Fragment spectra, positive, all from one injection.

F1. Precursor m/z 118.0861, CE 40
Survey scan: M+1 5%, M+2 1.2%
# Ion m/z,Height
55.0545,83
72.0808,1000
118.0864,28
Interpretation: Composition C5H12NO2+; not identified further. Estimated probability 1.00. RT 1.3 min.
Assigned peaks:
- 55.0545 C4H7+ (CH5NO2 lost)
- 72.0808 C4H10N+ (CH2O2 lost)
- 118.0864 C5H12NO2+ (precursor)

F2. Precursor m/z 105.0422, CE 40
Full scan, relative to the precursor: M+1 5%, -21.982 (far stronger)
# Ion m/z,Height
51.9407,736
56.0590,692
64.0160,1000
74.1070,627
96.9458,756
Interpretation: No confident match or formula. RT 1.5 min.

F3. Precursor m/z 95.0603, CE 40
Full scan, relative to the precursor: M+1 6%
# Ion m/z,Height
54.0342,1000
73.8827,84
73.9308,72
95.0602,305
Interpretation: Composition C5H7N2+; not identified further. Estimated probability 0.99. RT 2.0 min.
Assigned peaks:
- 54.0342 C3H4N+ (C2H3N lost)
- 95.0602 C5H7N2+ (precursor)

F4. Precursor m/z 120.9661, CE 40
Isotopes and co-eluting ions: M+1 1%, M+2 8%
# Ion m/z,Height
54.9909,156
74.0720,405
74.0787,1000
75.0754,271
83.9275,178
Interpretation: Unassigned. RT 3.1 min.

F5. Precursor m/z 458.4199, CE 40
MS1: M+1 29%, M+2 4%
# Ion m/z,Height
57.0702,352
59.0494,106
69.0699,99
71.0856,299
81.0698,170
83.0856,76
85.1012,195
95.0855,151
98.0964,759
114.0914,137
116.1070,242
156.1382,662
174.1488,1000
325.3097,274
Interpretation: Composition C27H56NO4+; not identified further. Class: Fatty Acyls. Estimated probability 0.97. RT 3.2 min.
Assigned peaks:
- 57.0702 C4H9+
- 59.0494 C3H7O+
- 69.0699 C5H9+
- 71.0856 C5H11+
- 81.0698 C6H9+
- 83.0856 C6H11+
- 85.1012 C6H13+
- 95.0855 C7H11+
- 98.0964 C6H12N+
- 114.0914 C6H12NO+
- 116.1070 C6H14NO+
- 156.1382 C9H18NO+
- 174.1488 C9H20NO2+
- 325.3097 C21H41O2+ (C6H15NO2 lost)

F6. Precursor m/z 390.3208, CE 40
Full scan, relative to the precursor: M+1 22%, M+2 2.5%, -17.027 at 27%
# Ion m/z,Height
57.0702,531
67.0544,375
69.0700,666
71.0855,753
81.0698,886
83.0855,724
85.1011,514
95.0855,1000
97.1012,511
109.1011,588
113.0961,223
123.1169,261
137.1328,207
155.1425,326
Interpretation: Composition C21H44NO5+; not identified further. Estimated probability 0.99. RT 3.5 min.
Assigned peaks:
- 57.0702 C4H9+
- 67.0544 C5H7+
- 69.0700 C5H9+
- 71.0855 C5H11+
- 81.0698 C6H9+
- 83.0855 C6H11+
- 85.1011 C6H13+
- 95.0855 C7H11+
- 97.1012 C7H13+
- 109.1011 C8H13+
- 113.0961 C7H13O+
- 123.1169 C9H15+
- 137.1328 C10H17+
- 155.1425 C10H19O+

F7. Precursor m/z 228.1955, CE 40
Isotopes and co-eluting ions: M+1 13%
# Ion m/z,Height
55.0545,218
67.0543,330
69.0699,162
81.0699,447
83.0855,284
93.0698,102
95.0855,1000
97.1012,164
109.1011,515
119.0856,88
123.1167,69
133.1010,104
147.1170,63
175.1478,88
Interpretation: Composition C13H26NO2+; not identified further. Estimated probability 1.00. RT 3.6 min.
Assigned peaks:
- 55.0545 C4H7+ (C9H19NO2 lost)
- 67.0543 C5H7+ (C8H19NO2 lost)
- 69.0699 C5H9+ (C8H17NO2 lost)
- 81.0699 C6H9+ (C7H17NO2 lost)
- 83.0855 C6H11+ (C7H15NO2 lost)
- 93.0698 C7H9+ (C6H17NO2 lost)
- 95.0855 C7H11+ (C6H15NO2 lost)
- 97.1012 C7H13+ (C6H13NO2 lost)
- 109.1011 C8H13+ (C5H13NO2 lost)
- 119.0856 C9H11+ (C4H15NO2 lost)
- 123.1167 C9H15+ (C4H11NO2 lost)
- 133.1010 C10H13+ (C3H13NO2 lost)
- 147.1170 C11H15+ (C2H11NO2 lost)
- 175.1478 C13H19+ (2 H2O + NH3 lost)

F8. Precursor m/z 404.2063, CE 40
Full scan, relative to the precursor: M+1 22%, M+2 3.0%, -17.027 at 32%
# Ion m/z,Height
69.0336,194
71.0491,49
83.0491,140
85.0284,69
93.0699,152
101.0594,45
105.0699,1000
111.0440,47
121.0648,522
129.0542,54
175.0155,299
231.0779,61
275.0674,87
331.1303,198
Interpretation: Likely formula C22H26O6 ([M+NH4]+, ion C22H30NO6+). Estimated probability 0.94. RT 3.6 min.
Assigned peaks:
- 69.0336 C4H5O+
- 71.0491 C4H7O+
- 83.0491 C5H7O+
- 85.0284 C4H5O2+
- 93.0699 C7H9+
- 101.0594 C5H9O2+
- 105.0699 C8H9+
- 111.0440 C6H7O2+
- 121.0648 C8H9O+
- 129.0542 C6H9O3+
Structure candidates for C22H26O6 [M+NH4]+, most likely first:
- 47% Cc1ccc(C2OC3COC(c4ccc(C)cc4)OC3C(C(O)CO)O2)cc1
- 9% Cc1ccc(C2OCC(C(O)C(O)C3COC(c4ccc(C)cc4)O3)O2)cc1
- 4% Cc1ccccc1C1OC2COC(c3ccccc3C)OC2C(C(O)CO)O1
- 3% Cc1ccc(C2OCC(C3OC(c4ccc(C)cc4)OC3C(O)CO)O2)cc1
- 37% something else

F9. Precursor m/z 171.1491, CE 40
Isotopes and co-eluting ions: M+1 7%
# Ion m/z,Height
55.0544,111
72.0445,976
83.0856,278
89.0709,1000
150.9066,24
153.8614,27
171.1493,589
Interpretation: Likely formula C9H18N2O ([M+H]+, ion C9H19N2O+). Estimated probability 0.90. RT 3.8 min.
Assigned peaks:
- 55.0544 C4H7+ (C5H12N2O lost)
- 72.0445 C3H6NO+ (C6H13N lost)
- 83.0856 C6H11+ (C3H8N2O lost)
- 89.0709 C3H9N2O+ (C6H10 lost)
- 171.1493 C9H19N2O+ (precursor)
Structure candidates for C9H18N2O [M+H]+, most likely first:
- 14% 3-Cyclohexyl-1,1-dimethylurea, CN(C)C(=O)NC1CCCCC1
- 86% something else

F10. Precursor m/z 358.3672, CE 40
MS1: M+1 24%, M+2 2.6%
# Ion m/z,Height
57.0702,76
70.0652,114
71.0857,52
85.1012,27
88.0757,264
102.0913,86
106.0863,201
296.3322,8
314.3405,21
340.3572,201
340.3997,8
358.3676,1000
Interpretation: Composition C22H48NO2+; not identified further. Estimated probability 1.00. RT 3.8 min.
Assigned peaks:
- 57.0702 C4H9+
- 71.0857 C5H11+
- 85.1012 C6H13+
- 340.3572 C22H46NO+ (H2O lost)
- 358.3676 C22H48NO2+ (precursor)

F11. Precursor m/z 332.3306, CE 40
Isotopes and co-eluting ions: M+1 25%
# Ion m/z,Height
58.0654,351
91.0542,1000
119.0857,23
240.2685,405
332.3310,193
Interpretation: Composition C23H42N+; not identified further. Class: Benzene and substituted derivatives. Estimated probability 1.00. RT 4.0 min.
Assigned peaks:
- 58.0654 C3H8N+
- 91.0542 C7H7+
- 240.2685 C16H34N+ (C7H8 lost)
- 332.3310 C23H42N+ (precursor)

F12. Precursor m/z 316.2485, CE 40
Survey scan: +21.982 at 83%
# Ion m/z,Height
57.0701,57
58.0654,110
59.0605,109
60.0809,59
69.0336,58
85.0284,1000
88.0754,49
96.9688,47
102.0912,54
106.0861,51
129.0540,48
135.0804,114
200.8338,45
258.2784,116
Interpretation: Composition C17H34NO4+; not identified further. Class: Fatty Acyls. Estimated probability 1.00. RT 4.1 min.
Assigned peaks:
- 57.0701 C4H9+
- 58.0654 C3H8N+
- 60.0809 C3H10N+
- 69.0336 C4H5O+
- 85.0284 C4H5O2+
- 88.0754 C4H10NO+
- 102.0912 C5H12NO+
- 106.0861 C4H12NO2+
- 129.0540 C6H9O3+ (C11H25NO lost)
- 135.0804 C9H11O+ (C8H23NO3 lost)

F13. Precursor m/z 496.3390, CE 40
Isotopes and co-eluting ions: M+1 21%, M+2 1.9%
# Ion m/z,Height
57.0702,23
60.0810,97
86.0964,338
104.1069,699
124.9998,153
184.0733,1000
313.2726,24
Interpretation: LPC 16:0, C24H50NO7P, [M+H]+; lysophosphatidylcholine by its class-specific fragments. Branching and the place of the chain on the backbone are not determined. RT 4.1 min.
Assigned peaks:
- 60.0810 C3H10N+
- 86.0964 C5H12N+
- 104.1069 C5H14NO+
- 124.9998 C2H6O4P+
- 184.0733 C5H15NO4P+

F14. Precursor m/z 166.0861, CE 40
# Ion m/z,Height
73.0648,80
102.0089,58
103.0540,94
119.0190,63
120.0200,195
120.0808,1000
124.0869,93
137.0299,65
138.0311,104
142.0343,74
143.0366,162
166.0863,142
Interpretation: Likely formula C9H11NO2 ([M+H]+, ion C9H12NO2+). Estimated probability 0.96. RT 4.2 min.
Assigned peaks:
- 73.0648 C4H9O+ (C5H3NO lost)
- 103.0540 C8H7+ (CH5NO2 lost)
- 120.0200 C7H4O2+•
- 120.0808 C8H10N+ (CH2O2 lost)
- 166.0863 C9H12NO2+ (precursor)
Structure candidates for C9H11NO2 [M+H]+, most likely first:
- 35% Phenylalanine, NC(Cc1ccccc1)C(=O)O
- 65% something else

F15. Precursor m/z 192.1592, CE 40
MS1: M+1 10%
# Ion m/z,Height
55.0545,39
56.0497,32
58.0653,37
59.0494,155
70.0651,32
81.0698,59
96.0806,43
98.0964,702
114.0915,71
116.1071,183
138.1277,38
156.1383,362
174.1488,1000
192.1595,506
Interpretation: Neutral formula C9H21NO3 ([M+H]+); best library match Triisopropanolamine, SMILES CC(O)CN(CC(C)O)CC(C)O. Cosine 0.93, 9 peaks. RT 4.4 min.
Assigned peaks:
- 59.0494 C3H7O+ (C6H15NO2 lost)
- 81.0698 C6H9+ (C3H13NO3 lost)
- 96.0806 C6H10N+ (C3H12O3 lost)
- 98.0964 C6H12N+ (C3H10O3 lost)
- 114.0915 C6H12NO+ (C3H10O2 lost)
- 116.1071 C6H14NO+ (C3H8O2 lost)
- 138.1277 C9H16N+ (3 H2O lost)
- 156.1383 C9H18NO+ (2 H2O lost)
- 174.1488 C9H20NO2+ (H2O lost)
- 192.1595 C9H22NO3+ (precursor)

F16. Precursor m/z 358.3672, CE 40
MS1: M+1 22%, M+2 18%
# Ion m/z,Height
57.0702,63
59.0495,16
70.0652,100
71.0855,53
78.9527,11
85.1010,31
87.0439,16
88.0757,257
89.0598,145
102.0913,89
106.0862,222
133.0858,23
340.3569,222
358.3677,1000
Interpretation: Composition C22H48NO2+; not identified further. Estimated probability 1.00. RT 5.2 min.
Assigned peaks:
- 57.0702 C4H9+
- 59.0495 C3H7O+
- 71.0855 C5H11+
- 85.1010 C6H13+
- 87.0439 C4H7O2+
- 340.3569 C22H46NO+ (H2O lost)
- 358.3677 C22H48NO2+ (precursor)

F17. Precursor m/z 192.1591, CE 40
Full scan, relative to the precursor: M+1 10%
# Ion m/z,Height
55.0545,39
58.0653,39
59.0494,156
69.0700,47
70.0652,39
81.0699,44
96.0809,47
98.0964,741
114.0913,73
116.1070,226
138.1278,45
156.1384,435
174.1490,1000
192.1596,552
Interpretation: [M+H]+, C9H21NO3, CC(O)CN(CC(C)O)CC(C)O, Triisopropanolamine [level 2]. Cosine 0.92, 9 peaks. RT 5.2 min.
Assigned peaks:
- 59.0494 C3H7O+ (C6H15NO2 lost)
- 81.0699 C6H9+ (C3H13NO3 lost)
- 96.0809 C6H10N+ (C3H12O3 lost)
- 98.0964 C6H12N+ (C3H10O3 lost)
- 114.0913 C6H12NO+ (C3H10O2 lost)
- 116.1070 C6H14NO+ (C3H8O2 lost)
- 138.1278 C9H16N+ (3 H2O lost)
- 156.1384 C9H18NO+ (2 H2O lost)
- 174.1490 C9H20NO2+ (H2O lost)
- 192.1596 C9H22NO3+ (precursor)

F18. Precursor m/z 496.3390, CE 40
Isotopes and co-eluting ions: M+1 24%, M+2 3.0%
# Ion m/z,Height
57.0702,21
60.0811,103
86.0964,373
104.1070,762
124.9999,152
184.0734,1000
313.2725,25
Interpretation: Fragments are those of a lysophosphatidylcholine. Mass fits LPC 16:0, C24H50NO7P, as [M+H]+. RT 5.8 min.
Assigned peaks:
- 60.0811 C3H10N+
- 86.0964 C5H12N+
- 104.1070 C5H14NO+
- 124.9999 C2H6O4P+
- 184.0734 C5H15NO4P+

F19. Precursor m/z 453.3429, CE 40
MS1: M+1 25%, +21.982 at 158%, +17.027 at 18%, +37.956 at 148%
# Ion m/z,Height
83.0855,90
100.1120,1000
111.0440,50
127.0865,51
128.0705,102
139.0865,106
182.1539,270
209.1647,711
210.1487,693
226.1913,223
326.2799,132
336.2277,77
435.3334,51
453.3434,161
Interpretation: Composition C24H45N4O4+; not identified further. Class: Lactams. Estimated probability 0.99. RT 5.8 min.
Assigned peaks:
- 83.0855 C6H11+
- 100.1120 C6H14N+
- 111.0440 C6H7O2+
- 127.0865 C6H11N2O+
- 128.0705 C6H10NO2+
- 139.0865 C7H11N2O+
- 182.1539 C11H20NO+
- 209.1647 C12H21N2O+
- 210.1487 C12H20NO2+
- 226.1913 C12H24N3O+
- 326.2799 C18H36N3O2+ (C6H9NO2 lost)
- 336.2277 C18H30N3O3+ (C6H15NO lost)
- 435.3334 C24H43N4O3+ (H2O lost)
- 453.3434 C24H45N4O4+ (precursor)

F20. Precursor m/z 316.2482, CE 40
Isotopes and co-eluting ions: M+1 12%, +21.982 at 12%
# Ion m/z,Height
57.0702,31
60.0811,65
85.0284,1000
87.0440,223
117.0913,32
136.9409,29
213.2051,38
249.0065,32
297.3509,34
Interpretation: Composition C17H34NO4+; not identified further. Estimated probability 1.00. RT 5.8 min.
Assigned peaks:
- 60.0811 C3H10N+
- 85.0284 C4H5O2+
- 87.0440 C4H7O2+

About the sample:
Organism: Mus musculus
Acquired on: Thermo Q Exactive Orbitrap
Study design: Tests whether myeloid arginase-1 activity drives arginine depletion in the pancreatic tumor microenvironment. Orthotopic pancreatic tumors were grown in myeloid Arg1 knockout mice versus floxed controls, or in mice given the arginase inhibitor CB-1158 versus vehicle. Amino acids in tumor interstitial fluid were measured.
Treatment: arginase inhibitor CB-1158
Time: 2 hours after treatment
Material: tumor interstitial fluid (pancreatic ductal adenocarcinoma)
Dose: 100 mg/kg
Sample: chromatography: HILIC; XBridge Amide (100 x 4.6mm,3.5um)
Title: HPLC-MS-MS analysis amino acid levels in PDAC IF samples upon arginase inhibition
